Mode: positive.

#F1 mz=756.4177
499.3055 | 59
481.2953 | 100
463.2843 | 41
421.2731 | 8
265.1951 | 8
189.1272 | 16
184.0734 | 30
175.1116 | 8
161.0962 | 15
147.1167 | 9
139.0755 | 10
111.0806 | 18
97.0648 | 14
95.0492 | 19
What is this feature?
Level 4: C38H62NO14+. Retention 206 s.
Fragment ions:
499.3055 C30H43O6+
265.1951 C20H25+
189.1272 C13H17O+
184.0734 C9H12O4+•
175.1116 C12H15O+
161.0962 C11H13O+
147.1167 C11H15+
139.0755 C8H11O2+
111.0806 C7H11O+
97.0648 C6H9O+
95.0492 C6H7O+

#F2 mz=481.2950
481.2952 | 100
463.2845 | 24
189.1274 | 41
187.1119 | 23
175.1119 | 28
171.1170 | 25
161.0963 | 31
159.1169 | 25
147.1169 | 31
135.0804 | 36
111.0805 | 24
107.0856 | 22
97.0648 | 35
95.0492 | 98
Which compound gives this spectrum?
Ion formula C30H41O5+; adduct and structure open. Likely class: Steroids and steroid derivatives. (p = 1.00). Retention 207 s.
Fragment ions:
481.2952 C30H41O5+ precursor
463.2845 C30H39O4+ (loss of H2O)
189.1274 C13H17O+
187.1119 C13H15O+
175.1119 C12H15O+
171.1170 C13H15+
161.0963 C11H13O+
159.1169 C12H15+
147.1169 C11H15+
135.0804 C9H11O+
111.0805 C7H11O+
107.0856 C8H11+
97.0648 C6H9O+
95.0492 C6H7O+

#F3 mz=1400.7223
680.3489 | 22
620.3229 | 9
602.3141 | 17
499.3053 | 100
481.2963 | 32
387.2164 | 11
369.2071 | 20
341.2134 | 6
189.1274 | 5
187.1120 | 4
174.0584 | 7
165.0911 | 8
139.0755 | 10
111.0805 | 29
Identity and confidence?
Unassigned. Retention 208 s.

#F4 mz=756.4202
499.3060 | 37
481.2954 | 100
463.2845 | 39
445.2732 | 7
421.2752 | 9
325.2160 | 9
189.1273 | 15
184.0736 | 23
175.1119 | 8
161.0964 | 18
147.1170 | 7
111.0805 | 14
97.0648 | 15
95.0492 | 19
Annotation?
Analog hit: Cucurbitacin B 2-O-beta-D-glucoside | CC(=O)OC(C)(C)C=CC(=O)C(C)(O)C1C(O)CC2(C)C3CC=C4C(CC(OC5OC(CO)C(O)C(O)C5O)C(=O)C4(C)C)C3(C)C(=O)CC12C | [M+NH4]+ | delta +18.0106 | +H2O. Ion formula C38H62NO14+. The scaffold is a hypothesis. Retention 209 s.
Fragment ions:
499.3060 C30H43O6+
325.2160 C22H29O2+
189.1273 C13H17O+
175.1119 C12H15O+
161.0964 C11H13O+
147.1170 C11H15+
111.0805 C7H11O+
97.0648 C6H9O+
95.0492 C6H7O+

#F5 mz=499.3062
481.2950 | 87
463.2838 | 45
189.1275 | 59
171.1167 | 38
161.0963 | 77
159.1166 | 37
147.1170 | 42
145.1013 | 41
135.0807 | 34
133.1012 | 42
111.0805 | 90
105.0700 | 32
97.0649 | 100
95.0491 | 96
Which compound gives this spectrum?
Ion formula C30H43O6+; adduct and structure open. (p = 1.00). Retention 211 s.
Fragment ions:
481.2950 C30H41O5+ (loss of H2O)
463.2838 C30H39O4+ (loss of 2 H2O)
189.1275 C13H17O+
171.1167 C13H15+
161.0963 C11H13O+
159.1166 C12H15+
147.1170 C11H15+
145.1013 C11H13+
135.0807 C9H11O+
133.1012 C10H13+
111.0805 C7H11O+
105.0700 C8H9+
97.0649 C6H9O+
95.0491 C6H7O+

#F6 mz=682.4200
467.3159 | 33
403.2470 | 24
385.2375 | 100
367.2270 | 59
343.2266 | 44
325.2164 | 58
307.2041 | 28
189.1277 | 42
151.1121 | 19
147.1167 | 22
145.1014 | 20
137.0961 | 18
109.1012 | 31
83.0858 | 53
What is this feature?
Ion C36H60NO11+, likely [M+NH4]+ of C36H56O11; structure open. Likely class: Steroids and steroid derivatives. (p = 0.99). Retention 212 s.
Fragment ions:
403.2470 C24H35O5+
385.2375 C24H33O4+
367.2270 C24H31O3+
343.2266 C22H31O3+
325.2164 C22H29O2+
189.1277 C13H17O+
151.1121 C10H15O+
147.1167 C11H15+
145.1014 C11H13+
137.0961 C9H13O+
109.1012 C8H13+
83.0858 C6H11+

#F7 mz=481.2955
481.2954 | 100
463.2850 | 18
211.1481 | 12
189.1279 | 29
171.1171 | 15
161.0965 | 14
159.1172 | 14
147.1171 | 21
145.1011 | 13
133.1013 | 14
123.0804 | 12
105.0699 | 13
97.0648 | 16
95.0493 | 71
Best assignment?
Ion formula C30H41O5+; adduct and structure open. Likely class: Steroids and steroid derivatives. (p = 1.00). Retention 212 s.
Fragment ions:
481.2954 C30H41O5+ precursor
463.2850 C30H39O4+ (loss of H2O)
211.1481 C16H19+
189.1279 C13H17O+
171.1171 C13H15+
161.0965 C11H13O+
159.1172 C12H15+
147.1171 C11H15+
145.1011 C11H13+
133.1013 C10H13+
123.0804 C8H11O+
105.0699 C8H9+
97.0648 C6H9O+
95.0493 C6H7O+

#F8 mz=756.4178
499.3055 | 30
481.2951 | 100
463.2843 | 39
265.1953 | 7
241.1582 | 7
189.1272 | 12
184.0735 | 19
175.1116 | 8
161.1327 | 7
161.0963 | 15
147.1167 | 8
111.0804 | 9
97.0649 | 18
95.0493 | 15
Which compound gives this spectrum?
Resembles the [M+NH4]+ spectrum of Cucurbitacin B 2-O-beta-D-glucoside (CC(=O)OC(C)(C)C=CC(=O)C(C)(O)C1C(O)CC2(C)C3CC=C4C(CC(OC5OC(CO)C(O)C(O)C5O)C(=O)C4(C)C)C3(C)C(=O)CC12C, m/z 738.4059); the precursor differs by +H2O. Ion formula C38H62NO14+. The formula is firmer than the structure. Retention 214 s.
Fragment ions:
499.3055 C30H43O6+
241.1582 C17H21O+
189.1272 C13H17O+
175.1116 C12H15O+
161.1327 C12H17+
161.0963 C11H13O+
147.1167 C11H15+
111.0804 C7H11O+
97.0649 C6H9O+
95.0493 C6H7O+

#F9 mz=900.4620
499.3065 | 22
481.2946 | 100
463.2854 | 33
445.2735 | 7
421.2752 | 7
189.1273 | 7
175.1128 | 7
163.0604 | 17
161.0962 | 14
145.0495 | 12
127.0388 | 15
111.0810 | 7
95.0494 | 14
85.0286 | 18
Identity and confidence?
Ion C44H70NO18+, likely [M+NH4]+ of C44H66O18; structure open. (p = 0.94). Retention 214 s.
Fragment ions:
499.3065 C30H43O6+
481.2946 C30H41O5+
463.2854 C30H39O4+
445.2735 C30H37O3+
421.2752 C28H37O3+
189.1273 C13H17O+
175.1128 C12H15O+
163.0604 C6H11O5+
161.0962 C11H13O+
145.0495 C6H9O4+
127.0388 C6H7O3+
111.0810 C7H11O+
95.0494 C6H7O+
85.0286 C4H5O2+
Chance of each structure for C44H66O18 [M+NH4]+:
CC(=O)OC(C)(C)C=CC(=O)C(C)(O)C1C(O)CC2(C)C3CC=C4C(CC(OC5OC(CO)C(O)C(O)C5OC5OC(CO)C(O)C(O)C5O)C(=O)C4(C)C)C3(C)C(=O)CC12C (in silico) (0.06)
CC(=O)OC(C)(C)C=CC(=O)C(C)(O)C1C(O)CC2(C)C3CC=C4C(CC(OC5OC(CO)C(OC6OC(CO)C(O)C(O)C6O)C(O)C5O)C(=O)C4(C)C)C3(C)C(=O)CC12C (in silico) (0.04)
something else (0.90)

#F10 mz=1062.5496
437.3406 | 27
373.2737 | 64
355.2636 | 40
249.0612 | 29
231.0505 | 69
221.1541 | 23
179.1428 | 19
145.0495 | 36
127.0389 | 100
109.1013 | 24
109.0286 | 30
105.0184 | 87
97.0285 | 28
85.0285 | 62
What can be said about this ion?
Ion C51H84NO22+, likely [M+NH4]+ of C51H80O22; structure open. (p = 0.98). Retention 215 s.
Fragment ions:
437.3406 C30H45O2+
373.2737 C24H37O3+
355.2636 C24H35O2+
249.0612 C9H13O8+
231.0505 C9H11O7+
221.1541 C14H21O2+
179.1428 C12H19O+
145.0495 C6H9O4+
127.0389 C6H7O3+
109.1013 C8H13+
109.0286 C6H5O2+
105.0184 C3H5O4+
97.0285 C5H5O2+
85.0285 C4H5O2+

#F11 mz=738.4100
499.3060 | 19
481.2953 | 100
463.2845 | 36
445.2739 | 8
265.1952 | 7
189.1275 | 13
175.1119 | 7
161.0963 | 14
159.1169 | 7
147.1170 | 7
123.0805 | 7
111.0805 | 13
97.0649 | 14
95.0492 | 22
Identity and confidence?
Cucurbitacin B 2-O-beta-D-glucoside, C38H56O13, [M+NH4]+, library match (level 2). SMILES CC(=O)OC(C)(C)C=CC(=O)C(C)(O)C1C(O)CC2(C)C3CC=C4C(CC(OC5OC(CO)C(O)C(O)C5O)C(=O)C4(C)C)C3(C)C(=O)CC12C Regioisomers cannot be ruled out by MS2. Class: Steroids and steroid derivatives. Retention 215 s.
Fragment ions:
481.2953 C30H41O5+
265.1952 C20H25+
189.1275 C13H17O+
175.1119 C12H15O+
161.0963 C11H13O+
159.1169 C12H15+
147.1170 C11H15+
123.0805 C8H11O+
111.0805 C7H11O+
97.0649 C6H9O+
95.0492 C6H7O+

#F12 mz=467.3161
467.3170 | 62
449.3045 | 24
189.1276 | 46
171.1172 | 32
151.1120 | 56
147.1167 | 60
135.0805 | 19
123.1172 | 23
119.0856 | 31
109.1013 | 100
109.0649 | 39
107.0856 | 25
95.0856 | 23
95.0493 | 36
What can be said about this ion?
Ion formula C30H43O4+; adduct and structure open. (p = 0.97). Retention 215 s.
Fragment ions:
467.3170 C30H43O4+ precursor
449.3045 C30H41O3+ (loss of H2O)
189.1276 C13H17O+
171.1172 C13H15+
151.1120 C10H15O+
147.1167 C11H15+
135.0805 C9H11O+
123.1172 C9H15+
119.0856 C9H11+
109.1013 C8H13+
109.0649 C7H9O+
107.0856 C8H11+
95.0856 C7H11+
95.0493 C6H7O+

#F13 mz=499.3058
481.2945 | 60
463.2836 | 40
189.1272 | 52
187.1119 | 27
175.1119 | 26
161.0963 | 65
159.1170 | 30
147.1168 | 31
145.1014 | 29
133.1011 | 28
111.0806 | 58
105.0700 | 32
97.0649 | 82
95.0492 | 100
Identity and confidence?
Ion formula C30H43O6+; adduct and structure open. Likely class: Steroids and steroid derivatives. (p = 1.00). Retention 216 s.
Fragment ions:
481.2945 C30H41O5+ (loss of H2O)
463.2836 C30H39O4+ (loss of 2 H2O)
189.1272 C13H17O+
187.1119 C13H15O+
175.1119 C12H15O+
161.0963 C11H13O+
159.1170 C12H15+
147.1168 C11H15+
145.1014 C11H13+
133.1011 C10H13+
111.0806 C7H11O+
105.0700 C8H9+
97.0649 C6H9O+
95.0492 C6H7O+

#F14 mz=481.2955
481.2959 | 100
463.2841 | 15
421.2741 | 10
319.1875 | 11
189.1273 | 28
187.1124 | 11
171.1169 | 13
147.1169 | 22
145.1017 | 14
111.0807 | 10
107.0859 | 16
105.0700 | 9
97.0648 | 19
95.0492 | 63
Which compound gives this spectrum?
Ion formula C30H41O5+; adduct and structure open. Likely class: Steroids and steroid derivatives. (p = 1.00). Retention 218 s.
Fragment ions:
481.2959 C30H41O5+ precursor
463.2841 C30H39O4+ (loss of H2O)
421.2741 C28H37O3+ (loss of C2H4O2)
189.1273 C13H17O+
187.1124 C13H15O+
171.1169 C13H15+
147.1169 C11H15+
145.1017 C11H13+
111.0807 C7H11O+
107.0859 C8H11+
105.0700 C8H9+
97.0648 C6H9O+
95.0492 C6H7O+

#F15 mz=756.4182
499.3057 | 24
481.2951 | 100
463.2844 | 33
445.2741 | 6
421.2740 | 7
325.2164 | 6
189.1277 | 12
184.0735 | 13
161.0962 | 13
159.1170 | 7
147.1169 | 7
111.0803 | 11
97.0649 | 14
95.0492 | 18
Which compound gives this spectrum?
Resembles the [M+NH4]+ spectrum of Cucurbitacin B 2-O-beta-D-glucoside (CC(=O)OC(C)(C)C=CC(=O)C(C)(O)C1C(O)CC2(C)C3CC=C4C(CC(OC5OC(CO)C(O)C(O)C5O)C(=O)C4(C)C)C3(C)C(=O)CC12C, m/z 738.4059); the precursor differs by +H2O. That gives C38H62NO14+. Treat the relationship as a lead only. Retention 219 s.
Fragment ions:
499.3057 C30H43O6+
325.2164 C22H29O2+
189.1277 C13H17O+
161.0962 C11H13O+
159.1170 C12H15+
147.1169 C11H15+
111.0803 C7H11O+
97.0649 C6H9O+
95.0492 C6H7O+

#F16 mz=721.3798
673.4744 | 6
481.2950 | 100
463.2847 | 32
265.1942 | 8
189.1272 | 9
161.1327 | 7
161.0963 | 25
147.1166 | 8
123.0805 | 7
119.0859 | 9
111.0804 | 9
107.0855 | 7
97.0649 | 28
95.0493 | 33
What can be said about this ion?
Formula C38H56O13, ion [M+H]+. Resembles Cucurbitacin B 2-O-beta-D-glucoside (CC(=O)OC(C)(C)C=CC(=O)C(C)(O)C1C(O)CC2(C)C3CC=C4C(CC(OC5OC(CO)C(O)C(O)C5O)C(=O)C4(C)C)C3(C)C(=O)CC12C) but not peak for peak; possibly an isomer. (Steroids and steroid derivatives). Retention 220 s.
Fragment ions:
481.2950 C30H41O5+
463.2847 C30H39O4+
265.1942 C20H25+
189.1272 C13H17O+
161.1327 C12H17+
161.0963 C11H13O+
147.1166 C11H15+
123.0805 C8H11O+
119.0859 C9H11+
111.0804 C7H11O+
107.0855 C8H11+
97.0649 C6H9O+
95.0493 C6H7O+

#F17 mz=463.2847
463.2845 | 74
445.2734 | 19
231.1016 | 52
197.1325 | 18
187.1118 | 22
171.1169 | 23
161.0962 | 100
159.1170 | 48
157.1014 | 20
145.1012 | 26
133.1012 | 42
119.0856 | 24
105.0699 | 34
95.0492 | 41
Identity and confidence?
Ion formula C30H39O4+; adduct and structure open. (p = 0.90). Retention 220 s.
Fragment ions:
463.2845 C30H39O4+ precursor
445.2734 C30H37O3+ (loss of H2O)
231.1016 C14H15O3+
197.1325 C15H17+
187.1118 C13H15O+
171.1169 C13H15+
161.0962 C11H13O+
159.1170 C12H15+
157.1014 C12H13+
145.1012 C11H13+
133.1012 C10H13+
119.0856 C9H11+
105.0699 C8H9+
95.0492 C6H7O+

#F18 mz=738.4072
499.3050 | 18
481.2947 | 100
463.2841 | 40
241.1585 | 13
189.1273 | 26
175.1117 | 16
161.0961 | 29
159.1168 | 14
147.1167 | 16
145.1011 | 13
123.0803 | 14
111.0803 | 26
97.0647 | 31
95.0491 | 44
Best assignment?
[M+NH4]+ of Cucurbitacin B 2-O-beta-D-glucoside (C38H56O13); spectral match. CC(=O)OC(C)(C)C=CC(=O)C(C)(O)C1C(O)CC2(C)C3CC=C4C(CC(OC5OC(CO)C(O)C(O)C5O)C(=O)C4(C)C)C3(C)C(=O)CC12C Stereochemistry is not determined. Class: Steroids and steroid derivatives. Retention 221 s.
Fragment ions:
481.2947 C30H41O5+
241.1585 C17H21O+
189.1273 C13H17O+
175.1117 C12H15O+
161.0961 C11H13O+
159.1168 C12H15+
147.1167 C11H15+
145.1011 C11H13+
123.0803 C8H11O+
111.0803 C7H11O+
97.0647 C6H9O+
95.0491 C6H7O+

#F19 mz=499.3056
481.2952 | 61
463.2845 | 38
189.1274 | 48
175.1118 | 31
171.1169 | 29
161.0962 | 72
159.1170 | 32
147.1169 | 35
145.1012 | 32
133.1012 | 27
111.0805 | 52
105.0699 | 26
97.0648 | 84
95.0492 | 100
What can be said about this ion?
Ion formula C30H43O6+; adduct and structure open. Likely class: Steroids and steroid derivatives. (p = 1.00). Retention 222 s.
Fragment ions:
481.2952 C30H41O5+ (loss of H2O)
463.2845 C30H39O4+ (loss of 2 H2O)
189.1274 C13H17O+
175.1118 C12H15O+
171.1169 C13H15+
161.0962 C11H13O+
159.1170 C12H15+
147.1169 C11H15+
145.1012 C11H13+
133.1012 C10H13+
111.0805 C7H11O+
105.0699 C8H9+
97.0648 C6H9O+
95.0492 C6H7O+

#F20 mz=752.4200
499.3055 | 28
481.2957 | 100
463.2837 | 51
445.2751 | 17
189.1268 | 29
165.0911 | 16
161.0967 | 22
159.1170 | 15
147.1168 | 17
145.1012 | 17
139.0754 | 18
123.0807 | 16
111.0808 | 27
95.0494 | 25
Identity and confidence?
Level 3: related to the [M+NH4]+ ion of Cucurbitacin B 2-O-beta-D-glucoside, CC(=O)OC(C)(C)C=CC(=O)C(C)(O)C1C(O)CC2(C)C3CC=C4C(CC(OC5OC(CO)C(O)C(O)C5O)C(=O)C4(C)C)C3(C)C(=O)CC12C, with +CH2 (+14.0157 Da). That gives C39H58O13 ([M+NH4]+). The scaffold is a hypothesis. Retention 223 s.
Fragment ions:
499.3055 C30H43O6+
481.2957 C30H41O5+
189.1268 C13H17O+
161.0967 C11H13O+
159.1170 C12H15+
147.1168 C11H15+
145.1012 C11H13+
139.0754 C8H11O2+
123.0807 C8H11O+
111.0808 C7H11O+
95.0494 C6H7O+

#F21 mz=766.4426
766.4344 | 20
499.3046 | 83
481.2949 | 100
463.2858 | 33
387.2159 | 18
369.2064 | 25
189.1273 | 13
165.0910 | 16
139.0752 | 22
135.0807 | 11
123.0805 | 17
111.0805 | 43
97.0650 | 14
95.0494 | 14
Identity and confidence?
Ion C40H64NO13+, likely [M+NH4]+ of C40H60O13; structure open. (p = 0.92). Retention 224 s.
Fragment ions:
766.4344 C40H64NO13+ precursor
499.3046 C30H43O6+
481.2949 C30H41O5+
387.2159 C23H31O5+
369.2064 C23H29O4+
189.1273 C13H17O+
165.0910 C10H13O2+
139.0752 C8H11O2+
135.0807 C9H11O+
123.0805 C8H11O+
111.0805 C7H11O+
97.0650 C6H9O+
95.0494 C6H7O+

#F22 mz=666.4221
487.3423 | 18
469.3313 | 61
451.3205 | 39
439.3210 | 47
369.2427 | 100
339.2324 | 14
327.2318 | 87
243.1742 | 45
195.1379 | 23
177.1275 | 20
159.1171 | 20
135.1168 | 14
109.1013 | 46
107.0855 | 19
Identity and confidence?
Ion C36H60NO10+, likely [M+NH4]+ of C36H56O10; structure open. (p = 0.92). Retention 228 s.
Fragment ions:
487.3423 C30H47O5+
469.3313 C30H45O4+
439.3210 C29H43O3+
369.2427 C24H33O3+
339.2324 C23H31O2+
327.2318 C22H31O2+
243.1742 C17H23O+
195.1379 C12H19O2+
177.1275 C12H17O+
159.1171 C12H15+
135.1168 C10H15+
109.1013 C8H13+
107.0855 C8H11+

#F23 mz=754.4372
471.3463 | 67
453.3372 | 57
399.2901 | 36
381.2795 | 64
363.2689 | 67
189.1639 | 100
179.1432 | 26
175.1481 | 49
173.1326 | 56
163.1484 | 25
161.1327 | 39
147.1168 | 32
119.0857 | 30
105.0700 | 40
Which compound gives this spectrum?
Ion C39H64NO13+, likely [M+NH4]+ of C39H60O13; structure open. (p = 0.97). Retention 228 s.
Fragment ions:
471.3463 C30H47O4+
453.3372 C30H45O3+
399.2901 C26H39O3+
381.2795 C26H37O2+
363.2689 C26H35O+
189.1639 C14H21+
179.1432 C12H19O+
175.1481 C13H19+
173.1326 C13H17+
163.1484 C12H19+
161.1327 C12H17+
147.1168 C11H15+
119.0857 C9H11+
105.0700 C8H9+

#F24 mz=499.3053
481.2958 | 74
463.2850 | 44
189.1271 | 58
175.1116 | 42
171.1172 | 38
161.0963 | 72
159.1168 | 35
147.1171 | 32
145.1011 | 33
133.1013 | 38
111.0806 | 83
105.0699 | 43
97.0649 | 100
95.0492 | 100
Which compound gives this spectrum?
Ion formula C30H43O6+; adduct and structure open. (p = 1.00). Retention 229 s.
Fragment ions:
481.2958 C30H41O5+ (loss of H2O)
463.2850 C30H39O4+ (loss of 2 H2O)
189.1271 C13H17O+
175.1116 C12H15O+
171.1172 C13H15+
161.0963 C11H13O+
159.1168 C12H15+
147.1171 C11H15+
145.1011 C11H13+
133.1013 C10H13+
111.0806 C7H11O+
105.0699 C8H9+
97.0649 C6H9O+
95.0492 C6H7O+

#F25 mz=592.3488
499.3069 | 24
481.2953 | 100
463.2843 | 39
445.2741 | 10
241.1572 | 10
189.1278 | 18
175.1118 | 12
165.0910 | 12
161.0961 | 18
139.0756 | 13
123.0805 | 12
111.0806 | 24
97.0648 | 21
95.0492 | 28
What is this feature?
Ion C32H50NO9+, likely [M+NH4]+ of C32H46O9; structure open. Likely class: Steroids and steroid derivatives. (p = 0.92). Retention 230 s.
Fragment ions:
499.3069 C30H43O6+ (loss of C2H7NO3)
481.2953 C30H41O5+
463.2843 C30H39O4+
445.2741 C30H37O3+
189.1278 C13H17O+
175.1118 C12H15O+
165.0910 C10H13O2+
161.0961 C11H13O+
139.0756 C8H11O2+
123.0805 C8H11O+
111.0806 C7H11O+
97.0648 C6H9O+
95.0492 C6H7O+
Chance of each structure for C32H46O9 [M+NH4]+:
Cucurbitacin A, CC(=O)OC(C)(C)C=CC(=O)C(C)(O)C1C(O)CC2(C)C3CC=C4C(CC(O)C(=O)C4(C)C)C3(CO)C(=O)CC12C (0.06)
CC(C)(C=CC(=O)C(C)(O)C1C(O)CC2(C)C3CC=C4C(CC(O)C(=O)C4(C)C)C3(C)C(=O)CC12C)OC(=O)CO (in silico) (0.04)
something else (0.90)

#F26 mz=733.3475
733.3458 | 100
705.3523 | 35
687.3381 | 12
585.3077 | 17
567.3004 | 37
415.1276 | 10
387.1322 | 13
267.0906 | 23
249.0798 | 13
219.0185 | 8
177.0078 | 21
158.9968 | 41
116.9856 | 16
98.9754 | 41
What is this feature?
Unassigned. Retention 230 s.

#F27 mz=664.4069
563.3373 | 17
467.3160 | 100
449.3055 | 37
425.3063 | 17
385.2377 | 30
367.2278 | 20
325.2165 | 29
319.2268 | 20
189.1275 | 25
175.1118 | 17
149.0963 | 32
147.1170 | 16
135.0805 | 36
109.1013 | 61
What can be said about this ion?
Ion C36H58NO10+, likely [M+NH4]+ of C36H54O10; structure open. (p = 0.92). Retention 233 s.
Fragment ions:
563.3373 C35H47O6+
467.3160 C30H43O4+
425.3063 C28H41O3+
385.2377 C24H33O4+
367.2278 C24H31O3+
325.2165 C22H29O2+
319.2268 C20H31O3+
189.1275 C13H17O+
175.1118 C12H15O+
149.0963 C10H13O+
147.1170 C11H15+
135.0805 C9H11O+
109.1013 C8H13+
Chance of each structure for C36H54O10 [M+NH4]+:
CC(C)=CC1CC(C)(O)C2C(CC3(C)C4CC=C5C(CC(OC6OC(CO)C(O)C(O)C6O)C(=O)C5(C)C)C4(C)C(=O)CC23C)O1 (in silico) (0.12)
something else (0.88)

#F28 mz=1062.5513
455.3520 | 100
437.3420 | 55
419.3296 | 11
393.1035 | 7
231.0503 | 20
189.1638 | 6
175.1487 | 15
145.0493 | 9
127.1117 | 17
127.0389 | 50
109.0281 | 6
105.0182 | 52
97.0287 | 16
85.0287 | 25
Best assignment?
Ion C51H84NO22+, likely [M+NH4]+ of C51H80O22; structure open. (p = 0.92). Retention 234 s.
Fragment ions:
455.3520 C30H47O3+
437.3420 C30H45O2+
419.3296 C30H43O+
393.1035 C15H21O12+
231.0503 C9H11O7+
189.1638 C14H21+
175.1487 C13H19+
145.0493 C6H9O4+
127.1117 C8H15O+
127.0389 C6H7O3+
109.0281 C6H5O2+
105.0182 C3H5O4+
97.0287 C5H5O2+
85.0287 C4H5O2+

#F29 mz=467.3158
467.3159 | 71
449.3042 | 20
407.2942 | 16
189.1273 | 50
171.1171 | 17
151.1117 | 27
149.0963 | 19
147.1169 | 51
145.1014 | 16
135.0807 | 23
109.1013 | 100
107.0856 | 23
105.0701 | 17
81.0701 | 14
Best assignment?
Ion formula C30H43O4+; adduct and structure open. Likely class: Steroids and steroid derivatives. (p = 1.00). Retention 236 s.
Fragment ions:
467.3159 C30H43O4+ precursor
449.3042 C30H41O3+ (loss of H2O)
407.2942 C28H39O2+ (loss of C2H4O2)
189.1273 C13H17O+
171.1171 C13H15+
151.1117 C10H15O+
149.0963 C10H13O+
147.1169 C11H15+
145.1014 C11H13+
135.0807 C9H11O+
109.1013 C8H13+
107.0856 C8H11+
105.0701 C8H9+
81.0701 C6H9+

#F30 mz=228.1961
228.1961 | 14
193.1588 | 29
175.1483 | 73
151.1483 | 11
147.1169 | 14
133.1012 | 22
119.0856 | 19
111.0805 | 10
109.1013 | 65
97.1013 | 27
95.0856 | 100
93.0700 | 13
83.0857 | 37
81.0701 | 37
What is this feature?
Ion formula C13H26NO2+; adduct and structure open. Likely class: Fatty Acyls. (p = 1.00). Retention 237 s.
Fragment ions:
228.1961 C13H26NO2+ precursor
193.1588 C13H21O+ (loss of H2O + NH3)
175.1483 C13H19+ (loss of 2 H2O + NH3)
151.1483 C11H19+ (loss of C2H7NO2)
147.1169 C11H15+ (loss of C2H11NO2)
133.1012 C10H13+ (loss of C3H13NO2)
119.0856 C9H11+
111.0805 C7H11O+
109.1013 C8H13+
97.1013 C7H13+
95.0856 C7H11+
93.0700 C7H9+
83.0857 C6H11+
81.0701 C6H9+

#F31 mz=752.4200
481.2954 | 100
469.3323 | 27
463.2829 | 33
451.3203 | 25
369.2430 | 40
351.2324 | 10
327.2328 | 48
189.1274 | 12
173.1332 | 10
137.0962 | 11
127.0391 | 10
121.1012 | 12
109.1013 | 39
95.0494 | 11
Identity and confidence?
Ion C39H62NO13+, likely [M+NH4]+ of C39H58O13; structure open. Likely class: Steroids and steroid derivatives. (p = 0.95). Retention 237 s.
Fragment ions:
481.2954 C30H41O5+
469.3323 C30H45O4+
451.3203 C30H43O3+
369.2430 C24H33O3+
351.2324 C24H31O2+
327.2328 C22H31O2+
189.1274 C13H17O+
173.1332 C13H17+
137.0962 C9H13O+
127.0391 C6H7O3+
121.1012 C9H13+
109.1013 C8H13+
95.0494 C6H7O+

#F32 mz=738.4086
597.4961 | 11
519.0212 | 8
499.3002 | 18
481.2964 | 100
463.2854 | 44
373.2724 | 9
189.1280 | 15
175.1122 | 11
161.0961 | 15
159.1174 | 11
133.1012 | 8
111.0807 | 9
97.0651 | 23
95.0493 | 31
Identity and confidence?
C38H56O13, [M+NH4]+: Cucurbitacin B 2-O-beta-D-glucoside or an isomer (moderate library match). CC(=O)OC(C)(C)C=CC(=O)C(C)(O)C1C(O)CC2(C)C3CC=C4C(CC(OC5OC(CO)C(O)C(O)C5O)C(=O)C4(C)C)C3(C)C(=O)CC12C. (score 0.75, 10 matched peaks). Retention 237 s.
Fragment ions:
481.2964 C30H41O5+
189.1280 C13H17O+
175.1122 C12H15O+
161.0961 C11H13O+
111.0807 C7H11O+
97.0651 C6H9O+
95.0493 C6H7O+

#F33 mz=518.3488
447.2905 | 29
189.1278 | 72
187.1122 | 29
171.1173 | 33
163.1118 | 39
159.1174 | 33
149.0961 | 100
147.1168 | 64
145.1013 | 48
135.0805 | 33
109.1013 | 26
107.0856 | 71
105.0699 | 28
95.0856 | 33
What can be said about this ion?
Ion C30H48NO6+, likely [M+NH4]+ of C30H44O6; structure open. (p = 0.99). Retention 238 s.
Fragment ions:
447.2905 C30H39O3+ (loss of H9NO3)
189.1278 C13H17O+
187.1122 C13H15O+
171.1173 C13H15+
163.1118 C11H15O+
159.1174 C12H15+
149.0961 C10H13O+
147.1168 C11H15+
145.1013 C11H13+
135.0805 C9H11O+
109.1013 C8H13+
107.0856 C8H11+
105.0699 C8H9+
95.0856 C7H11+

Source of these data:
Organism: Cucumis melo
MS platform: Q Exactive
Sample metadata: treatment: Bacillus subtilis 3610; material: root, start section; time: 5 days
Data set: bacterized roots
Tags: Bacterized melon roots
Accession: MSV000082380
